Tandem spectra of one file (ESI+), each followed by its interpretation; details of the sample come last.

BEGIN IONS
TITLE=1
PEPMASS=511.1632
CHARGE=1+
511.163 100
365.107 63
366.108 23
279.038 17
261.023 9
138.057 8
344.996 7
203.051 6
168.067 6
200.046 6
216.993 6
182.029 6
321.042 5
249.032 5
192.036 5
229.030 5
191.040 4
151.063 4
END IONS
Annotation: C18H32NaO15+; most likely C18H32O15 as [M+Na]+. No structure assigned. Class: Organooxygen compounds. Confidence 0.91. tR 41 s.
Chance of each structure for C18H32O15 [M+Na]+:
Glycan 3-Fucosyllactose, CC1OC(OC2C(O)C(O)OC(CO)C2OC2OC(CO)C(O)C(O)C2O)C(O)C(O)C1O: 10%
none of these: 90%
Peaks:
m/z 511.163 C18H32NaO15+ precursor
m/z 321.042 C9H14NaO11+
m/z 261.023 C7H10NaO9+

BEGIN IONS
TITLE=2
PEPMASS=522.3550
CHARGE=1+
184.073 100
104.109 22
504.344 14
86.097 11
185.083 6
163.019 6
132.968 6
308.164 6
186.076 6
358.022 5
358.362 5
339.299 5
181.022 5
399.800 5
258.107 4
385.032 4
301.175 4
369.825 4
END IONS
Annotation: Ion formula C26H53NO7P+; adduct and structure open. Class: Glycerophospholipids. Confidence 1.00. tR 407 s.
Peaks:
m/z 504.344 C26H51NO6P+ (H2O lost)
m/z 184.073 C5H15NO4P+
m/z 132.968 C3H2O4P+
m/z 86.097 C5H12N+

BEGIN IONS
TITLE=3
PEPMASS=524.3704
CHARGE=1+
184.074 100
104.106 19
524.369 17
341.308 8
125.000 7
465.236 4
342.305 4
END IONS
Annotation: [M+H]+ of LPC 18:0, C26H54NO7P (rule-based lipid annotation). Branching and the place of the chain on the backbone are not determined. tR 429 s.
Peaks:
m/z 524.369 C26H55NO7P+ precursor
m/z 184.074 C5H15NO4P+
m/z 125.000 C2H6O4P+
m/z 104.106 C5H14NO+

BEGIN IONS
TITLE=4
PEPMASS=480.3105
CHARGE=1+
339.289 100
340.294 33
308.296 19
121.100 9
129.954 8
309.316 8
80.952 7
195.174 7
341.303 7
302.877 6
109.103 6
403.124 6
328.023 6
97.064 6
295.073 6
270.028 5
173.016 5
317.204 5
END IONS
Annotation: Level 3: LPE 18:1 | C23H46NO7P | [M+H]+. Double-bond position and branching are not determined. tR 398 s.
Peaks:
m/z 339.289 C21H39O3+
m/z 309.316 C21H41O+
m/z 308.296 C20H38NO+
m/z 195.174 C13H23O+
m/z 97.064 C6H9O+

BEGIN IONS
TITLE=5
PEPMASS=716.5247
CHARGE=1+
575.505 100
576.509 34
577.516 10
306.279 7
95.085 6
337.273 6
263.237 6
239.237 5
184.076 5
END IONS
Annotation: Lipid: PE 34:2 (C39H74NO8P, [M+H]+). tR 550 s.
Peaks:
m/z 575.505 C37H67O4+
m/z 337.273 C21H37O3+
m/z 306.279 C20H36NO+
m/z 263.237 C18H31O+
m/z 239.237 C16H31O+
m/z 184.076 C12H10NO+
m/z 95.085 C7H11+

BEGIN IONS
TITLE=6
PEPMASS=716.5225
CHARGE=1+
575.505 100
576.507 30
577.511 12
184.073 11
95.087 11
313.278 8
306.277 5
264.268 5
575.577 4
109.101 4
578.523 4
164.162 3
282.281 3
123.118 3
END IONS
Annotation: Ion formula C39H75NO8P+; adduct and structure open. Class: Glycerophospholipids. Confidence 1.00. tR 547 s.
Peaks:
m/z 575.505 C37H67O4+
m/z 264.268 C18H34N+
m/z 184.073 C5H15NO4P+
m/z 109.101 C8H13+

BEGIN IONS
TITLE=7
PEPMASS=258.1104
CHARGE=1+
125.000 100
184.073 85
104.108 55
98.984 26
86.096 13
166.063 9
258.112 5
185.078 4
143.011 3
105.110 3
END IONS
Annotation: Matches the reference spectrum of Glycero-3-phosphocholine. Formula C8H20NO6P, ion [M+H]+, structure C[N+](C)(C)CCOP(=O)([O-])OCC(O)CO. Belongs to Lipids and lipid-like molecules > Glycerophospholipids. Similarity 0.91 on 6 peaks. tR 17 s.
Peaks:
m/z 258.112 C8H21NO6P+ precursor
m/z 184.073 C5H15NO4P+ phosphocholine head group
m/z 166.063 C5H13NO3P+ from *P(=O)([O-])OCC[N+](C)(C)C
m/z 125.000 C2H6O4P+
m/z 104.108 C5H14NO+ choline
m/z 98.984 H4O4P+
m/z 86.096 C5H12N+

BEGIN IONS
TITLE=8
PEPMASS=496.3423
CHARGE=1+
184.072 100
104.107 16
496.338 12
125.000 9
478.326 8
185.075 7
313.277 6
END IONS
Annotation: LPC 16:0, C24H50NO7P, [M+H]+; lysophosphatidylcholine by its class-specific fragments. tR 391 s.
Peaks:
m/z 496.338 C24H51NO7P+ precursor
m/z 184.072 C5H15NO4P+
m/z 125.000 C2H6O4P+
m/z 104.107 C5H14NO+

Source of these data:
Species: Homo sapiens
MS platform: maXis
Sample metadata: method: positive ESI, C18 RP-UPLC, maXis Impact, 5 uL injection; extract: methanol-water (4:1); material: breast milk; clinical group: healthy
